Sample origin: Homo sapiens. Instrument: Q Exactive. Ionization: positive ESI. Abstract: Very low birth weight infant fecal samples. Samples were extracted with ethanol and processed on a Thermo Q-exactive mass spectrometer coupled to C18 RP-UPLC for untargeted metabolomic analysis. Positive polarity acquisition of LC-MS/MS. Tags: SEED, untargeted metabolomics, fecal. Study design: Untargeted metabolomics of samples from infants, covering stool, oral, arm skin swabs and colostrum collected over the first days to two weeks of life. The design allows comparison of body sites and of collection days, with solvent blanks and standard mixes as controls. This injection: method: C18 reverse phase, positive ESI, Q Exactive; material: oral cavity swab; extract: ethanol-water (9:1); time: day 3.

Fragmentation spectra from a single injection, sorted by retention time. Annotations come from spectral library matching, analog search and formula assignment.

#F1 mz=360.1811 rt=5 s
- (263.7097,48)
- (223.9093,45)
- (185.0815,89) [C9H13O4+ (loss of C11H13NO)]
- (164.0790,54)
- (163.0758,1000) [C10H11O2+ (loss of C10H15NO3)]
- (149.0602,344) [C9H9O2+]
- (129.0184,235) [C5H5O4+]
- (105.0336,466) [C7H5O+]
- (73.9198,45)
Interpretation: Ion C20H26NO5+, likely [M+NH4]+ of C20H22O5; structure open. Estimated probability 0.95.
Ranked candidates for C20H22O5 [M+NH4]+: Di(propylene glycol) dibenzoate, CC(COCC(C)OC(=O)c1ccccc1)OC(=O)c1ccccc1 (0.30); 2-(2-benzoyloxypropoxy)propyl benzoate, CC(COC(=O)c1ccccc1)OCC(C)OC(=O)c1ccccc1 (0.14); 3-(3-benzoyloxypropoxy)propyl benzoate, O=C(OCCCOCCCOC(=O)c1ccccc1)c1ccccc1 (0.08); 2-(1-benzoyloxypropan-2-yloxy)propyl benzoate, CC(COC(=O)c1ccccc1)OC(C)COC(=O)c1ccccc1 (0.07); something else (0.41)

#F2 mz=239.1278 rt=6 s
- (239.1264,110) [C13H19O4+ precursor]
- (200.9197,39)
- (195.1243,50)
- (164.0786,49)
- (163.0755,955) [C10H11O2+ (loss of C3H8O2)]
- (109.0648,50) [C7H9O+ (loss of C6H10O3)]
- (106.0373,48)
- (105.0336,1000) [C7H5O+ (loss of C6H14O3)]
- (103.0390,46) [C4H7O3+ (loss of C9H12O)]
- (93.0696,46) [C7H9+ (loss of C6H10O4)]
- (89.0598,215) [C4H9O2+ (loss of C9H10O2)]
- (87.0444,100) [C4H7O2+ (loss of C9H12O2)]
- (59.0497,538) [C3H7O+ (loss of C10H12O3)]
- (57.0340,39)
Interpretation: Ion C13H19O4+, likely [M+H]+ of C13H18O4; structure open. Estimated probability 0.96.
Ranked candidates for C13H18O4 [M+H]+: 2-[2-(2-methoxyethoxy)ethoxy]-1-phenylethanone, COCCOCCOCC(=O)c1ccccc1 (0.14); 1-(2-hydroxypropoxy)propan-2-yl benzoate, CC(O)COCC(C)OC(=O)c1ccccc1 (0.09); something else (0.77)

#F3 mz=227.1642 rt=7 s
- (209.1537,362) [C13H21O2+ (loss of H2O)]
- (163.9399,272)
- (151.1120,604) [C10H15O+ (loss of C3H8O2)]
- (149.0597,241)
- (127.1118,369) [C8H15O+ (loss of C5H8O2)]
- (125.0963,302)
- (123.0804,583)
- (109.1014,1000) [C8H13+ (loss of C5H10O3)]
- (107.0856,263) [C8H11+ (loss of C5H12O3)]
- (99.0805,329) [C6H11O+ (loss of C7H12O2)]
- (99.0441,295) [C5H7O2+ (loss of C8H16O)]
- (95.0855,272) [C7H11+ (loss of C6H12O3)]
- (90.9768,352)
- (71.0495,299) [C4H7O+ (loss of C9H16O2)]
Interpretation: The ion is C13H23O3+. Estimated probability 1.00.

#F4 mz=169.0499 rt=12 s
- (169.0496,618) [C8H9O4+ precursor]
- (141.0547,1000) [C7H9O3+ (loss of CO)]
- (139.9823,81)
- (126.0315,179) [C6H6O3+•]
- (125.0598,83) [C7H9O2+ (loss of CO2)]
- (123.0806,182)
- (116.9664,104)
- (111.0441,139) [C6H7O2+ (loss of C2H2O2)]
- (109.0649,115)
- (109.0285,326) [C6H5O2+ (loss of C2H4O2)]
- (95.0858,134)
- (84.9598,94)
- (81.0700,123) [C6H9+ (loss of C2O4)]
- (81.0335,76) [C5H5O+ (loss of C3H4O3)]
Interpretation: Ion C8H9O4+, likely [M+H]+ of C8H8O4; structure open. Estimated probability 0.95.
Ranked candidates for C8H8O4 [M+H]+: 2,6-Dimethoxyquinone, COC1=CC(=O)C=C(OC)C1=O (0.18); 2,5-Dimethoxy-1,4-benzoquinone, COC1=CC(=O)C(OC)=CC1=O (0.14); 4,5-dimethoxycyclohexa-3,5-diene-1,2-dione, COC1=CC(=O)C(=O)C=C1OC (0.05); 3,5-dimethoxycyclohexa-3,5-diene-1,2-dione, COC1=CC(=O)C(=O)C(OC)=C1 (0.04); something else (0.59)

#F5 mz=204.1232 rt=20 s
- (204.1229,400) [C9H18NO4+ precursor]
- (145.0496,236) [C6H9O4+ (*CC(CC(=O)O)OC(C)=O)]
- (144.1020,33) [C7H14NO2+ (loss of C2H4O2)]
- (109.0284,34)
- (99.0440,23)
- (97.0284,42)
- (86.0318,45)
- (85.0285,1000) [C4H5O2+ acylcarnitine marker]
- (60.0812,188) [C3H10N+ protonated trimethylamine]
Interpretation: [M]+, C9H18NO4, CC(=O)OC(CC(=O)O)C[N+](C)(C)C, Acetylcarnitine [level 2] Shorthand CAR 2:0. A positional isomer or stereoisomer could give the same spectrum.

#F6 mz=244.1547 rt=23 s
- (244.1545,1000) [C12H22NO4+ precursor]
- (226.1441,419) [C12H20NO3+ (loss of H2O)]
- (210.0766,173)
- (186.1127,152) [C9H16NO3+ (loss of C3H6O)]
- (182.0812,190) [C9H12NO3+ (loss of C3H10O)]
- (174.1130,446) [C8H16NO3+ (loss of C4H6O)]
- (156.1021,361) [C8H14NO2+ (loss of C4H8O2)]
- (156.0658,181) [C7H10NO3+ (loss of C5H12O)]
- (130.0863,133) [C6H12NO2+ (loss of C6H10O2)]
- (130.0501,418) [C5H8NO3+ (loss of C7H14O)]
- (99.0441,558) [C5H7O2+ (loss of C7H15NO2)]
- (87.0442,181) [C4H7O2+ (loss of C8H15NO2)]
- (84.0446,148) [C4H6NO+ (loss of C8H16O3)]
- (70.0655,290) [C4H8N+ (loss of C8H14O4)]
Interpretation: The ion is C12H22NO4+. Estimated probability 0.99.

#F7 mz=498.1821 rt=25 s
- (447.3470,20)
- (283.0808,31)
- (223.0603,41) [C11H11O5+]
- (193.0496,24)
- (181.0496,26) [C9H9O4+]
- (158.0531,67)
- (157.0497,1000) [C7H9O4+]
- (145.0496,96) [C6H9O4+]
- (127.0390,60) [C6H7O3+]
- (125.0234,248)
- (97.0284,54) [C5H5O2+]
- (85.0285,172) [C4H5O2+]
Interpretation: Level 3: related to the [M+NH4]+ ion of Orcinol gentiobioside, Cc1cc(O)cc(OC2OC(COC3OC(CO)C(O)C(O)C3O)C(O)C(O)C2O)c1, with +O2 (+31.9898 Da). (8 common, 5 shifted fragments) Formula C19H28O14, [M+NH4]+. The scaffold is a hypothesis.

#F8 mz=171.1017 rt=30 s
- (153.0912,426) [C9H13O2+ (loss of H2O)]
- (143.1068,911) [C8H15O2+ (loss of CO)]
- (125.0962,523)
- (125.0598,1000) [C7H9O2+ (loss of C2H6O)]
- (124.0758,285)
- (111.0805,255) [C7H11O+ (loss of C2H4O2)]
- (111.0442,346) [C6H7O2+ (loss of C3H8O)]
- (109.0649,432) [C7H9O+ (loss of C2H6O2)]
- (107.0856,425) [C8H11+ (loss of CH2O2 + H2O)]
- (97.0648,302) [C6H9O+ (loss of C3H6O2)]
- (95.0492,943) [C6H7O+ (loss of C3H8O2)]
- (81.0701,392) [C6H9+ (loss of C3H6O3)]
- (81.0337,315) [C5H5O+ (loss of C4H10O2)]
- (71.0495,370) [C4H7O+ (loss of C5H8O2)]
Interpretation: Formula only (level 4): ion C9H15O3+; adduct uncertain.
